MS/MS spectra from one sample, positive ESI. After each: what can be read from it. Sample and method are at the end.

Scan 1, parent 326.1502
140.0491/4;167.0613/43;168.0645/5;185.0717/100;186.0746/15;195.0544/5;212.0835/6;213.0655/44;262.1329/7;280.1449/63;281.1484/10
Peaks explained: 280.1449 C17H18N3O+, 213.0655 C12H9N2O2+, 185.0717 C11H9N2O+, 167.0613 C11H7N2+. C18H20N3O3+; most likely C18H19N3O3 as [M+H]+. No structure assigned. Confidence 0.99. It comes off at 280 s.
Possible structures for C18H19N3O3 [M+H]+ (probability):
  CCC(C)C(NC(=O)c1cc2c(cn1)[nH]c1ccccc12)C(=O)O, p=12%
  CCC(C)C(NC(=O)c1nccc2c1[nH]c1ccccc12)C(=O)O (in silico), p=9%
  CC(C)CC(NC(=O)c1cc2c(cn1)[nH]c1ccccc12)C(=O)O, p=5%
  something else, p=74%

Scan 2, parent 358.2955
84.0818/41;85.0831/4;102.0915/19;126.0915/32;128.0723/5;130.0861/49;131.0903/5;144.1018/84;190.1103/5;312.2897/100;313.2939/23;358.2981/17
Fragments: 312.2897 C19H38NO2+, 144.1018 C7H14NO2+, 130.0861 C6H12NO2+. The ion is C20H40NO4+. Class: Carboxylic acids and derivatives. Confidence 1.00. It comes off at 288 s.

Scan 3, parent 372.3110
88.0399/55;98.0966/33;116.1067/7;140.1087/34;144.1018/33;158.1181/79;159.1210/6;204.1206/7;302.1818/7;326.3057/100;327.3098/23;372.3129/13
Fragment formulas: 326.3057 C20H40NO2+, 158.1181 C8H16NO2+, 144.1018 C7H14NO2+, 116.1067 C6H14NO+, 98.0966 C6H12N+, 88.0399 C3H6NO2+. The ion is C21H42NO4+. Class: Carboxylic acids and derivatives. Confidence 1.00. It comes off at 296 s.

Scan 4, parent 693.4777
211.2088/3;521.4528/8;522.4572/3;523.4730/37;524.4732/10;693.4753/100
Unknown. It comes off at 332 s.

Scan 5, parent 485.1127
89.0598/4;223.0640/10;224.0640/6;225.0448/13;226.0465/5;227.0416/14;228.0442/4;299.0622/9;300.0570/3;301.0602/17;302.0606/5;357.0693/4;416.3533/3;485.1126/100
The ion is C23H21F3N2NaO3S+. This ion alone may not settle the call. Confidence 0.90. It comes off at 352 s.

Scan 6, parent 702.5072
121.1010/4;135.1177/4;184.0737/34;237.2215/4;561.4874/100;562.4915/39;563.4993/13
Fragment formulas: 561.4874 C36H65O4+, 184.0737 C5H15NO4P+, 135.1177 C10H15+. The ion is C38H73NO8P+. Class: Glycerophospholipids. Confidence 0.99. It comes off at 381 s.

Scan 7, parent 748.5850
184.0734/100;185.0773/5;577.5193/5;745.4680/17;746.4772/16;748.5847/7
Fragment formulas: 577.5193 C37H69O4+, 184.0734 C5H15NO4P+. Fragments are those of a phosphatidylcholine. Mass fits PC 33:0, C41H82NO8P, as [M+H]+. It comes off at 407 s.

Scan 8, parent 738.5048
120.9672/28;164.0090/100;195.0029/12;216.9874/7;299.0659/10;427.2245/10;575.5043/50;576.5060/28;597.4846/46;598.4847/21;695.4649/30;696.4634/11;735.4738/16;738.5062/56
Fragment formulas: 695.4649 C37H69NaO8P+, 195.0029 C3H9NaO6P+, 164.0090 C2H8NNaO4P+. C39H74NNaO8P+; most likely C39H74NO8P as [M+Na]+. No structure assigned. Class: Glycerophospholipids. Confidence 0.93. It comes off at 442 s.

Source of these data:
Sample origin: Escherichia coli
Acquired on: impact HD
Study design: An Akkermansia muciniphila biosynthetic gene cluster cloned in a vector (pCap05) was expressed in E. coli BL21. Extracts of BL21 cultures carrying the vector are compared with other cultures, the native Akkermansia, and media blanks to find the cluster's products.
Run details: extract: methanol-water (4:1)
Study: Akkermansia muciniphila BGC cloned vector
